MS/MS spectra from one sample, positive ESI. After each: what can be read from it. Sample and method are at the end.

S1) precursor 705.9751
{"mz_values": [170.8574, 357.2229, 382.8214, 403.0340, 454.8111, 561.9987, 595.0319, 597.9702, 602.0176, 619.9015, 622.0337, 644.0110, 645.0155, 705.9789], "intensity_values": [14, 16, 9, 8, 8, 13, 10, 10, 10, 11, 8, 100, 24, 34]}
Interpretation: C19H22FKNO20S2+ fits the precursor and fragments; [M+K]+ of C19H22FNO20S2. Structure not assigned. RT 1.3 min.
Peaks: 595.0319 = C19H21FKO18+ (loss of HNO2S2) | 602.0176 = C17H22FKNO17S+ (loss of C2O3S) | 619.9015 = C14H12FKNO19S2+ (loss of C5H10O) | 622.0337 = C18H21FNO20S+ (loss of CHKS) | 644.0110 = C19H22FKO19S+•

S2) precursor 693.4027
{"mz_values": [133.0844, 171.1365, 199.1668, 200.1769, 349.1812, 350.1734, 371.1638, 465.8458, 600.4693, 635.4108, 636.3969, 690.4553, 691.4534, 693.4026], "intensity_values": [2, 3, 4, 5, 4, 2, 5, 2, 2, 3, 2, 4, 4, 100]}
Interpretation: Ion C40H50FN8O2+; neutral C40H49FN8O2, RDBE 20; structure open. RT 5.8 min.
Peaks: 199.1668 = C8H19N6+ | 349.1812 = C21H22FN4+ | 635.4108 = C39H50FN7+• | 636.3969 = C38H50N7O2+ (loss of C2FN) | 693.4026 = C40H50FN8O2+ precursor

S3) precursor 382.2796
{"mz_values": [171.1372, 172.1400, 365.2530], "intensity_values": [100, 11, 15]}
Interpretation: Likely formula C18H36O7 ([M+NH4]+, ion C18H40NO7+). Likely class: Fatty Acyls. RT 5.0 min.
Candidates for C18H36O7 [M+NH4]+, with the chance of each: CCCCCCCC(=O)OCCOCCOCCOCCOCCO, p=0.46 | none of these, p=0.54
Peaks: 171.1372 = C10H19O2+ | 365.2530 = C18H37O7+ (loss of NH3)

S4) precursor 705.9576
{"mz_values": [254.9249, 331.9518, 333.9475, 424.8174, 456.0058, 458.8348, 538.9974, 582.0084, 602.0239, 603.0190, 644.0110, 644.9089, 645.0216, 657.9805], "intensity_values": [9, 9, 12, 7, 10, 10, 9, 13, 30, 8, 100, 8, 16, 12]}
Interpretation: Level 4: C14H16FN7O19P2 | [M+K]+. RT 0.7 min.
Peaks: 458.8348 = C2H2KN2O19P2+ | 644.9089 = C12H9FKN6O18P2+ (loss of C2H7NO)

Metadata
Organism or sample type: Homo sapiens
Instrument: maXis
Study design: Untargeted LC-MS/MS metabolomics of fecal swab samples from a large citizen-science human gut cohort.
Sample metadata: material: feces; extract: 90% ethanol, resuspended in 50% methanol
Dataset: AmericanGut3K dataset
Keywords: Fecal
Accession: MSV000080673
